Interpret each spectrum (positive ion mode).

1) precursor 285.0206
156.0107 100 C6H6NO2S+ from *S(=O)(=O)c1ccc(N)cc1
285.0197 60 C10H10ClN4O2S+ (precursor)
108.0429 15
130.0151 4 C4H5ClN3+ from *Nc1ccc(Cl)nn1
158.0091 4
157.0152 3
92.0490 2
Which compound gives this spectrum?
C10H9ClN4O2S, seen as [M+H]+; assigned to Sulfachloropyridazine, Nc1ccc(S(=O)(=O)Nc2ccc(Cl)nn2)cc1. Estimated probability 0.90. Retention time: 2.2 min.
Possible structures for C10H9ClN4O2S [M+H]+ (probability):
  Sulfachloropyridazine, Nc1ccc(S(=O)(=O)Nc2ccc(Cl)nn2)cc1, p=90%
  Sulfaclozine, Nc1ccc(S(=O)(=O)Nc2cncc(Cl)n2)cc1, p=4%
  something else, p=6%

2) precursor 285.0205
156.0108 100 C6H6NO2S+ from *S(=O)(=O)c1ccc(N)cc1
285.0202 54 C10H10ClN4O2S+ (precursor)
108.0436 10 C6H6NO+ (loss of C4H4ClN3OS)
157.0151 5
130.0155 4
158.0072 2
92.0504 2
Annotation?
C10H9ClN4O2S, seen as [M+H]+; assigned to Sulfachloropyridazine, Nc1ccc(S(=O)(=O)Nc2ccc(Cl)nn2)cc1. Estimated probability 0.91. Retention time: 2.3 min.
Possible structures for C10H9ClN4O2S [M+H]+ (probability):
  Sulfachloropyridazine, Nc1ccc(S(=O)(=O)Nc2ccc(Cl)nn2)cc1, p=91%
  Sulfaclozine, Nc1ccc(S(=O)(=O)Nc2cncc(Cl)n2)cc1, p=4%
  something else, p=5%

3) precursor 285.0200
156.0103 100 C6H6NO2S+ from *S(=O)(=O)c1ccc(N)cc1
285.0198 45 C10H10ClN4O2S+ (precursor)
108.0437 9 C6H6NO+ (loss of C4H4ClN3OS)
157.0123 5
92.0481 2
Identity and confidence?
C10H9ClN4O2S, seen as [M+H]+; assigned to Sulfachloropyridazine, Nc1ccc(S(=O)(=O)Nc2ccc(Cl)nn2)cc1. Estimated probability 0.91. Retention time: 2.3 min.
Possible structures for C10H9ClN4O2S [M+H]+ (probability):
  Sulfachloropyridazine, Nc1ccc(S(=O)(=O)Nc2ccc(Cl)nn2)cc1, p=91%
  Sulfaclozine, Nc1ccc(S(=O)(=O)Nc2cncc(Cl)n2)cc1, p=4%
  something else, p=5%

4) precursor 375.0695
229.0325 100
375.0670 61 C16H16NaO9+ (precursor)
147.0435 21 C9H7O2+
119.0478 12 C8H7O+
335.0183 9
85.0277 7 C4H5O2+
169.0246 7 C9H6NaO2+
148.0500 6
307.0547 6
197.1146 6
What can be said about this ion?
Likely formula C16H16O9 ([M+Na]+, ion C16H16NaO9+). Estimated probability 0.95. Retention time: 2.9 min.
Possible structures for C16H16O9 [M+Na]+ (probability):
  COC(=O)C(CC(=O)O)C(OC(=O)C=Cc1ccc(O)cc1)C(=O)O (in silico), p=10%
  COC(=O)CC(C(=O)O)C(OC(=O)C=Cc1ccc(O)cc1)C(=O)O, p=9%
  something else, p=81%

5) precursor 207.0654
207.0655 100 C11H11O4+ (precursor)
192.0417 14
164.0471 8
149.0148 6
163.0773 5
151.0751 5 C9H11O2+ (loss of C2O2)
119.0494 5 C8H7O+ (loss of C3H4O3)
162.0344 5
150.0277 4
191.0354 4
Annotation?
Likely formula C11H10O4 ([M+H]+, ion C11H11O4+). Class: Coumarins and derivatives. Estimated probability 0.96. Retention time: 4.1 min.
Possible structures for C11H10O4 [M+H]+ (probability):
  Citropten, COc1cc(OC)c2ccc(=O)oc2c1, p=30%
  6-Hydroxy-7-methoxy-4-methyl-2H-chromen-2-one, COc1cc2oc(=O)cc(C)c2cc1O, p=6%
  7-hydroxy-5-methoxy-3-methylchromen-2-one, COc1cc(O)cc2oc(=O)c(C)cc12, p=5%
  7-hydroxy-6-methoxy-4-methylchromen-2-one, COc1cc2c(C)cc(=O)oc2cc1O, p=5%
  Scoparone, COc1cc2ccc(=O)oc2cc1OC, p=5%
  something else, p=49%

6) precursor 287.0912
287.0918 100 C16H15O5+ (precursor)
203.0335 55 C11H7O4+ (loss of C5H8O)
85.0648 3 C5H9O+
204.0367 3
131.0495 2 C9H7O+ (loss of C7H8O4)
260.9479 2
264.8700 2
189.0247 2
119.0472 2
148.0461 2
What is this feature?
Likely formula C16H14O5 ([M+H]+, ion C16H15O5+). Class: Coumarins and derivatives. Estimated probability 0.98. Retention time: 5.1 min.
Possible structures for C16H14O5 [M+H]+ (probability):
  4-(1-hydroxy-3-methylbut-3-enoxy)furo[3,2-g]chromen-7-one, C=C(C)CC(O)Oc1c2ccoc2cc2oc(=O)ccc12, p=12%
  Oxypeucedanin, CC1(C)OC1COc1c2ccoc2cc2oc(=O)ccc12, p=7%
  something else, p=81%

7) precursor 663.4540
495.2659 100 C30H40O4P+ (loss of C12H24)
663.4525 97 C42H64O4P+ (precursor)
439.2043 69 C26H32O4P+
607.3924 55 C38H56O4P+ (loss of C4H8)
551.3323 42
327.0750 39 C18H16O4P+
608.3905 24
251.0490 19
496.2622 19
383.1498 13
What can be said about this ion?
Likely formula C42H63O4P ([M+H]+, ion C42H64O4P+). Estimated probability 0.95. Retention time: 11.5 min.
Possible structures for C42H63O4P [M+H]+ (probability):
  Tris(2,4-di-tert-butylphenyl)phosphate, CC(C)(C)c1ccc(OP(=O)(Oc2ccc(C(C)(C)C)cc2C(C)(C)C)Oc2ccc(C(C)(C)C)cc2C(C)(C)C)c(C(C)(C)C)c1, p=22%
  something else, p=78%

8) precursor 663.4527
663.4536 100 C42H64O4P+ (precursor)
495.2641 39 C30H40O4P+ (loss of C12H24)
607.3890 34 C38H56O4P+ (loss of C4H8)
551.3300 26 C34H48O4P+ (loss of C8H16)
439.1993 21 C26H32O4P+
327.0782 14
608.3945 12
383.1427 11 C22H24O4P+
552.3294 8
609.4082 5
Identity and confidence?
Level 3: C42H63O4P | [M+H]+ | Tris(2,4-di-tert-butylphenyl)phosphate or isomer | CC(C)(C)c1ccc(OP(=O)(Oc2ccc(C(C)(C)C)cc2C(C)(C)C)Oc2ccc(C(C)(C)C)cc2C(C)(C)C)c(C(C)(C)C)c1. Retention time: 11.5 min.

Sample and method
Species: Citrus medica
Instrument: maXis 4G
Study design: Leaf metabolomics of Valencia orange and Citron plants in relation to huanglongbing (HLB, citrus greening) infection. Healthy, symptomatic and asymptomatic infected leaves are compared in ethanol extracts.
Strain: Citron
Extract: ethanol
Material: leaf
Study: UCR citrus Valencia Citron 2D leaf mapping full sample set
